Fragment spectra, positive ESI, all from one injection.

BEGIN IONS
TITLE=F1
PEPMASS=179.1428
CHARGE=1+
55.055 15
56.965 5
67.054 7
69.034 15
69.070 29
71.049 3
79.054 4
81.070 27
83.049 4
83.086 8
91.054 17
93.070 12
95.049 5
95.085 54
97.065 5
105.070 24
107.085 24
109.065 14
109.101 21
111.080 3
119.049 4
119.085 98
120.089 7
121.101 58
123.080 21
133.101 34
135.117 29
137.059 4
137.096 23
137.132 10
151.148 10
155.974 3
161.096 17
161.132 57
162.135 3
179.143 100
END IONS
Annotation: Composition C12H19O+; not identified further. It comes off at 2.7 min.
Assigned peaks: m/z 179.143 precursor; m/z 161.132 C12H17+; m/z 151.148 C11H19+; m/z 137.132 C10H17+; m/z 137.096 C9H13O+; m/z 135.117 C10H15+; m/z 133.101 C10H13+; m/z 123.080 C8H11O+; m/z 121.101 C9H13+; m/z 119.085 C9H11+; m/z 109.101 C8H13+; m/z 109.065 C7H9O+; m/z 107.085 C8H11+; m/z 105.070 C8H9+; m/z 97.065 C6H9O+; m/z 95.085 C7H11+; m/z 95.049 C6H7O+; m/z 93.070 C7H9+; m/z 91.054 C7H7+; m/z 83.086 C6H11+; m/z 83.049 C5H7O+; m/z 81.070 C6H9+; m/z 79.054 C6H7+; m/z 69.070 C5H9+; m/z 69.034 C4H5O+; m/z 67.054 C5H7+; m/z 55.055 C4H7+

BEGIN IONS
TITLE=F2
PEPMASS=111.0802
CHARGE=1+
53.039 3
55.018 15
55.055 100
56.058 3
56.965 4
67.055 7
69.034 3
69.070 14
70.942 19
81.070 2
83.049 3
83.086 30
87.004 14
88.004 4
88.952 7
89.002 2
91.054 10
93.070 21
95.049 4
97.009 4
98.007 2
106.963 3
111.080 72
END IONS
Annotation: Composition C7H11O+; not identified further. It comes off at 2.7 min.
Assigned peaks: m/z 111.080 precursor; m/z 93.070 C7H9+; m/z 83.086 C6H11+; m/z 69.070 C5H9+; m/z 67.055 C5H7+; m/z 55.055 C4H7+; m/z 55.018 C3H3O+

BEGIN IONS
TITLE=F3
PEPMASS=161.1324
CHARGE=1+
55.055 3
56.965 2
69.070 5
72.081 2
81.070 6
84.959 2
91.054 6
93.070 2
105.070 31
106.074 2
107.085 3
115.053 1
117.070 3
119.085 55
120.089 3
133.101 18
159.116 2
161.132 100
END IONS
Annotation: Composition C12H17+; not identified further. It comes off at 2.7 min.
Assigned peaks: m/z 161.132 precursor; m/z 133.101 C10H13+; m/z 119.085 C9H11+; m/z 117.070 C9H9+; m/z 107.085 C8H11+; m/z 105.070 C8H9+; m/z 93.070 C7H9+; m/z 91.054 C7H7+; m/z 81.070 C6H9+; m/z 69.070 C5H9+; m/z 55.055 C4H7+

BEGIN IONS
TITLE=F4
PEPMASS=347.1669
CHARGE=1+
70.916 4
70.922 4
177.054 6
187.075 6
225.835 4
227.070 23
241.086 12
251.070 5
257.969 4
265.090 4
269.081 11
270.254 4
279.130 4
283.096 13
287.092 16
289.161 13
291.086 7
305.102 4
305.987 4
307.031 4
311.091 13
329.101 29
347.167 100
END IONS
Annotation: Not annotated. It comes off at 2.7 min.

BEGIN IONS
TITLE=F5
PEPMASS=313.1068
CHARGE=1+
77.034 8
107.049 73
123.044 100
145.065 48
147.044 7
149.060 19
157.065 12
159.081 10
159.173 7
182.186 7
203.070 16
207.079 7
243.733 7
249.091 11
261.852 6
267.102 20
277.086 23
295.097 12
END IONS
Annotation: Composition C18H17O5+; not identified further. It comes off at 2.8 min.
Assigned peaks: m/z 295.097 C18H15O4+; m/z 277.086 C18H13O3+; m/z 267.102 C17H15O3+; m/z 249.091 C17H13O2+; m/z 207.079 C15H11O+; m/z 203.070 C12H11O3+; m/z 159.081 C11H11O+; m/z 157.065 C11H9O+; m/z 149.060 C9H9O2+; m/z 147.044 C9H7O2+; m/z 145.065 C10H9O+; m/z 123.044 C7H7O2+; m/z 107.049 C7H7O+

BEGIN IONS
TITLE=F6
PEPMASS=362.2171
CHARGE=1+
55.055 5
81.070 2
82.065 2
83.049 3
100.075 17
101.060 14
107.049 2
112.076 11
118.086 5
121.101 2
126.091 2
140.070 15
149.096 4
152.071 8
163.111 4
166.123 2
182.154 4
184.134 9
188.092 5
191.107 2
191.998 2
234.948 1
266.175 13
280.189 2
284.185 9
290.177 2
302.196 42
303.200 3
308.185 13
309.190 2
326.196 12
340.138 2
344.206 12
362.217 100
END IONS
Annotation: Likely formula C17H31NO7 ([M+H]+, ion C17H32NO7+). It comes off at 2.6 min.
Assigned peaks: m/z 362.217 precursor; m/z 344.206 C17H30NO6+; m/z 326.196 C17H28NO5+; m/z 308.185 C17H26NO4+; m/z 302.196 C15H28NO5+; m/z 284.185 C15H26NO4+; m/z 266.175 C15H24NO3+; m/z 191.107 C12H15O2+; m/z 188.092 C8H14NO4+; m/z 184.134 C10H18NO2+; m/z 182.154 C11H20NO+; m/z 166.123 C10H16NO+; m/z 163.111 C11H15O+; m/z 152.071 C8H10NO2+; m/z 149.096 C10H13O+; m/z 140.070 C7H10NO2+; m/z 126.091 C7H12NO+; m/z 121.101 C9H13+; m/z 118.086 C5H12NO2+; m/z 112.076 C6H10NO+; m/z 101.060 C5H9O2+; m/z 100.075 C5H10NO+; m/z 83.049 C5H7O+; m/z 82.065 C5H8N+; m/z 55.055 C4H7+

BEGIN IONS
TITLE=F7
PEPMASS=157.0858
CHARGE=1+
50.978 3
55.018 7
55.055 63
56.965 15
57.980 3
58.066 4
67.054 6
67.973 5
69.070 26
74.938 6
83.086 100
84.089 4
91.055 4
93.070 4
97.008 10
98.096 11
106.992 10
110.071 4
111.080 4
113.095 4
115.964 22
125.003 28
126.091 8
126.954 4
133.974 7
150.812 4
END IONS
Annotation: Composition C8H13O3+; not identified further. It comes off at 2.7 min.
Assigned peaks: m/z 111.080 C7H11O+; m/z 93.070 C7H9+; m/z 83.086 C6H11+; m/z 69.070 C5H9+; m/z 67.054 C5H7+; m/z 55.055 C4H7+; m/z 55.018 C3H3O+
Possible structures (probability): 0.19 Suberic acid, O=C(O)CCCCCCC(=O)O as [M+H-H2O]+; 0.08 3,3,5-trimethyloxane-2,6-dione, CC1CC(C)(C)C(=O)OC1=O as [M+H]+; 0.07 3-ethyl-3-methyloxane-2,6-dione, CCC1(C)CCC(=O)OC1=O as [M+H]+; 0.06 3,3-dimethyloxepane-2,7-dione, CC1(C)CCCC(=O)OC1=O as [M+H]+; 0.60 none of these

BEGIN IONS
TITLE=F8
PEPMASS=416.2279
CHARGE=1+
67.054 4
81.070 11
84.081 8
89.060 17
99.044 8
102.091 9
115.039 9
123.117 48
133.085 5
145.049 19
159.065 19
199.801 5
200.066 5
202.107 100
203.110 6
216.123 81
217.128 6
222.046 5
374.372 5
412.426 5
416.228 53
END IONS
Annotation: Likely formula C20H33NO8 ([M+H]+, ion C20H34NO8+). It comes off at 2.6 min.
Assigned peaks: m/z 416.228 precursor; m/z 216.123 C10H18NO4+; m/z 202.107 C9H16NO4+; m/z 159.065 C7H11O4+; m/z 145.049 C6H9O4+; m/z 133.085 C6H13O3+; m/z 123.117 C9H15+; m/z 115.039 C5H7O3+; m/z 102.091 C5H12NO+; m/z 99.044 C5H7O2+; m/z 89.060 C4H9O2+; m/z 84.081 C5H10N+; m/z 81.070 C6H9+; m/z 67.054 C5H7+

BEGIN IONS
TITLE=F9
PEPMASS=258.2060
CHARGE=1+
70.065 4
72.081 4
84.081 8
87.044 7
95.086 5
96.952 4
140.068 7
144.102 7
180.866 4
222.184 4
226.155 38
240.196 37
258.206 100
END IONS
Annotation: Likely formula C14H27NO3 ([M+H]+, ion C14H28NO3+). It comes off at 2.6 min.
Assigned peaks: m/z 258.206 precursor; m/z 240.196 C14H26NO2+; m/z 222.184 C14H24NO+; m/z 144.102 C7H14NO2+; m/z 95.086 C7H11+; m/z 87.044 C4H7O2+; m/z 84.081 C5H10N+; m/z 72.081 C4H10N+; m/z 70.065 C4H8N+

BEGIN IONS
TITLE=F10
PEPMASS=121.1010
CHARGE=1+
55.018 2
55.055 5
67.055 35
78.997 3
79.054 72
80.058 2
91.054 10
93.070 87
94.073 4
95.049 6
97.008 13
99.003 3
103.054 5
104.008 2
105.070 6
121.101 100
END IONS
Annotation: Composition C9H13+; not identified further. It comes off at 2.6 min.
Assigned peaks: m/z 121.101 precursor; m/z 105.070 C8H9+; m/z 93.070 C7H9+; m/z 91.054 C7H7+; m/z 79.054 C6H7+; m/z 67.055 C5H7+; m/z 55.055 C4H7+

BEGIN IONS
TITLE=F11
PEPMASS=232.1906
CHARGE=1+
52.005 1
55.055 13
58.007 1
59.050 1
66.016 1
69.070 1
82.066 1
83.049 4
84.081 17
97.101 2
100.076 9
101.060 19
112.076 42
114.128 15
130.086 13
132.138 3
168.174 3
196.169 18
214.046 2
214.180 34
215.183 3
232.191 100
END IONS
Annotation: Likely formula C12H25NO3 ([M+H]+, ion C12H26NO3+). It comes off at 2.6 min.
Assigned peaks: m/z 232.191 precursor; m/z 214.180 C12H24NO2+; m/z 196.169 C12H22NO+; m/z 168.174 C11H22N+; m/z 132.138 C7H18NO+; m/z 130.086 C6H12NO2+; m/z 114.128 C7H16N+; m/z 112.076 C6H10NO+; m/z 101.060 C5H9O2+; m/z 100.076 C5H10NO+; m/z 97.101 C7H13+; m/z 84.081 C5H10N+; m/z 83.049 C5H7O+; m/z 55.055 C4H7+

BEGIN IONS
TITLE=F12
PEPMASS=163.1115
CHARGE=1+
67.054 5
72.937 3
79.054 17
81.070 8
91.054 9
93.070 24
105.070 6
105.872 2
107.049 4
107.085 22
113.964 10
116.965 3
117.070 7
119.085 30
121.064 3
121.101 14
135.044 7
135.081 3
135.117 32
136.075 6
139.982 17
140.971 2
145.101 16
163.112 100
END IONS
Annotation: Composition C11H15O+; not identified further. It comes off at 2.7 min.
Assigned peaks: m/z 163.112 precursor; m/z 145.101 C11H13+; m/z 135.117 C10H15+; m/z 135.081 C9H11O+; m/z 121.101 C9H13+; m/z 121.064 C8H9O+; m/z 119.085 C9H11+; m/z 117.070 C9H9+; m/z 107.085 C8H11+; m/z 107.049 C7H7O+; m/z 105.070 C8H9+; m/z 93.070 C7H9+; m/z 91.054 C7H7+; m/z 81.070 C6H9+; m/z 79.054 C6H7+; m/z 67.054 C5H7+

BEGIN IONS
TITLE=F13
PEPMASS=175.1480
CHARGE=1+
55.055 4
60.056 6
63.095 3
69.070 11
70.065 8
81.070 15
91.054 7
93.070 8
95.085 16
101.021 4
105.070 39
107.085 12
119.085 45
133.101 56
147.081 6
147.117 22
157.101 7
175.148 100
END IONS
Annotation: Level 4: C13H19+. It comes off at 2.7 min.
Assigned peaks: m/z 175.148 precursor; m/z 147.117 C11H15+; m/z 133.101 C10H13+; m/z 119.085 C9H11+; m/z 107.085 C8H11+; m/z 105.070 C8H9+; m/z 95.085 C7H11+; m/z 93.070 C7H9+; m/z 91.054 C7H7+; m/z 81.070 C6H9+; m/z 69.070 C5H9+; m/z 55.055 C4H7+

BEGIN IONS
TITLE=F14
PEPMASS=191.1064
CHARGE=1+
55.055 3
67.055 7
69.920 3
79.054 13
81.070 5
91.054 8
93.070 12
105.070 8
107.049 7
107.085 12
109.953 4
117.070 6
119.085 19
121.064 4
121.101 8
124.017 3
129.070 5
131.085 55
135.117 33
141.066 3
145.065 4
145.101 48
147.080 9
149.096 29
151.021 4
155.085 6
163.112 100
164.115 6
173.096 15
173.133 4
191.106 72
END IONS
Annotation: Composition C12H15O2+; not identified further. It comes off at 2.6 min.
Assigned peaks: m/z 191.106 precursor; m/z 173.096 C12H13O+; m/z 163.112 C11H15O+; m/z 155.085 C12H11+; m/z 149.096 C10H13O+; m/z 147.080 C10H11O+; m/z 145.101 C11H13+; m/z 145.065 C10H9O+; m/z 135.117 C10H15+; m/z 131.085 C10H11+; m/z 129.070 C10H9+; m/z 121.101 C9H13+; m/z 119.085 C9H11+; m/z 117.070 C9H9+; m/z 107.085 C8H11+; m/z 107.049 C7H7O+; m/z 105.070 C8H9+; m/z 93.070 C7H9+; m/z 91.054 C7H7+; m/z 81.070 C6H9+; m/z 79.054 C6H7+; m/z 67.055 C5H7+

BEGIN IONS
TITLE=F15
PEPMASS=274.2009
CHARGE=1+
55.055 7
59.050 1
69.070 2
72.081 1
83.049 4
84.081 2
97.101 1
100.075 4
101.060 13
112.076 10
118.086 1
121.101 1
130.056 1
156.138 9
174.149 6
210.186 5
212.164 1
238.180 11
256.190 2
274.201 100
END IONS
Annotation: Likely formula C14H27NO4 ([M+H]+, ion C14H28NO4+). It comes off at 2.7 min.
Assigned peaks: m/z 274.201 precursor; m/z 256.190 C14H26NO3+; m/z 238.180 C14H24NO2+; m/z 212.164 C12H22NO2+; m/z 210.186 C13H24NO+; m/z 174.149 C9H20NO2+; m/z 156.138 C9H18NO+; m/z 121.101 C9H13+; m/z 118.086 C5H12NO2+; m/z 112.076 C6H10NO+; m/z 101.060 C5H9O2+; m/z 100.075 C5H10NO+; m/z 97.101 C7H13+; m/z 84.081 C5H10N+; m/z 83.049 C5H7O+; m/z 72.081 C4H10N+; m/z 69.070 C5H9+; m/z 59.050 C3H7O+; m/z 55.055 C4H7+
Possible structures for C14H27NO4 [M+H]+ (probability): 0.16 O=C(O)CCCCCCCCNCCCCC(=O)O (in silico); 0.84 none of these

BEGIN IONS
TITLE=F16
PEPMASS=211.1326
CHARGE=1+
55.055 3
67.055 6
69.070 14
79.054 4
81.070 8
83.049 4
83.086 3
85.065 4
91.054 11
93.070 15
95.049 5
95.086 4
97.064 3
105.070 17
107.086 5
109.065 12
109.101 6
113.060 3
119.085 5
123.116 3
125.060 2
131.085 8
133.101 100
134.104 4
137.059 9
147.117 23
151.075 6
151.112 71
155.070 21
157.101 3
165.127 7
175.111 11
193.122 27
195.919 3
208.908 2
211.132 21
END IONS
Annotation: Putatively Jasmonic acid (C12H18O3, [M+H]+): CCC=CCC1C(=O)CCC1CC(=O)O. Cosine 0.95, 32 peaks. It comes off at 2.7 min.
Assigned peaks: m/z 211.132 precursor; m/z 193.122 C12H17O2+; m/z 175.111 C12H15O+; m/z 165.127 C11H17O+; m/z 157.101 C12H13+; m/z 155.070 C8H11O3+; m/z 151.112 C10H15O+; m/z 151.075 C9H11O2+; m/z 147.117 C11H15+; m/z 137.059 C8H9O2+; m/z 133.101 C10H13+; m/z 131.085 C10H11+; m/z 125.060 C7H9O2+; m/z 123.116 C9H15+; m/z 119.085 C9H11+; m/z 113.060 C6H9O2+; m/z 109.101 C8H13+; m/z 109.065 C7H9O+; m/z 107.086 C8H11+; m/z 105.070 C8H9+; m/z 97.064 C6H9O+; m/z 95.086 C7H11+; m/z 95.049 C6H7O+; m/z 93.070 C7H9+; m/z 91.054 C7H7+; m/z 85.065 C5H9O+; m/z 83.049 C5H7O+; m/z 81.070 C6H9+; m/z 79.054 C6H7+; m/z 69.070 C5H9+; m/z 67.055 C5H7+; m/z 55.055 C4H7+

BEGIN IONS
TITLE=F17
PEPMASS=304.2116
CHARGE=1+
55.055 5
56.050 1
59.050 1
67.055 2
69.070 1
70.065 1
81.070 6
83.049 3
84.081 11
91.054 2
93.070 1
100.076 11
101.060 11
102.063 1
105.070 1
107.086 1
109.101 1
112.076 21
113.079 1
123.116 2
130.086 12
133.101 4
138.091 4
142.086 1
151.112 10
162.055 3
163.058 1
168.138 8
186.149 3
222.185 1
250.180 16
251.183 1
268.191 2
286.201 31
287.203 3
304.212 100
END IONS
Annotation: Likely formula C15H29NO5 ([M+H]+, ion C15H30NO5+). It comes off at 2.6 min.
Assigned peaks: m/z 304.212 precursor; m/z 286.201 C15H28NO4+; m/z 268.191 C15H26NO3+; m/z 250.180 C15H24NO2+; m/z 186.149 C10H20NO2+; m/z 168.138 C10H18NO+; m/z 151.112 C10H15O+; m/z 138.091 C8H12NO+; m/z 133.101 C10H13+; m/z 130.086 C6H12NO2+; m/z 123.116 C9H15+; m/z 112.076 C6H10NO+; m/z 101.060 C5H9O2+; m/z 100.076 C5H10NO+; m/z 91.054 C7H7+; m/z 84.081 C5H10N+; m/z 83.049 C5H7O+; m/z 81.070 C6H9+; m/z 67.055 C5H7+; m/z 56.050 C3H6N+; m/z 55.055 C4H7+
Possible structures for C15H29NO5 [M+H]+ (probability): 0.11 O=C(O)CCCCCCCC(O)CNCCCCC(=O)O (in silico); 0.89 none of these

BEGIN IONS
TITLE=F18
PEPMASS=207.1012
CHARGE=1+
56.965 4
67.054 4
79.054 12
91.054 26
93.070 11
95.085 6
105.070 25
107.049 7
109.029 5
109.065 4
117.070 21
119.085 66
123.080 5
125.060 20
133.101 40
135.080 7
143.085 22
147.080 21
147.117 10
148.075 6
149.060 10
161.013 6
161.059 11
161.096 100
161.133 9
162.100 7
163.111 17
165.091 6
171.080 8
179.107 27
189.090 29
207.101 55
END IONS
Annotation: Composition C12H15O3+; not identified further. It comes off at 2.7 min.
Assigned peaks: m/z 207.101 precursor; m/z 189.090 C12H13O2+; m/z 179.107 C11H15O2+; m/z 171.080 C12H11O+; m/z 165.091 C10H13O2+; m/z 163.111 C11H15O+; m/z 161.096 C11H13O+; m/z 161.059 C10H9O2+; m/z 149.060 C9H9O2+; m/z 147.080 C10H11O+; m/z 143.085 C11H11+; m/z 135.080 C9H11O+; m/z 133.101 C10H13+; m/z 125.060 C7H9O2+; m/z 123.080 C8H11O+; m/z 119.085 C9H11+; m/z 117.070 C9H9+; m/z 109.065 C7H9O+; m/z 109.029 C6H5O2+; m/z 107.049 C7H7O+; m/z 105.070 C8H9+; m/z 95.085 C7H11+; m/z 93.070 C7H9+; m/z 91.054 C7H7+; m/z 79.054 C6H7+; m/z 67.054 C5H7+

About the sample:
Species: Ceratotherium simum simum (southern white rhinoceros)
Instrument: Q Exactive
Method: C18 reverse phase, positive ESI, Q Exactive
Latitude and longitude as deposited: 32.88 N, 117.23 W
Extract: methanol-water (1:1)
Health: healthy
Material: feces
Sex: female
Setting: zoo
Study: SD Zoo - Rhino fecal samples 2019
MassIVE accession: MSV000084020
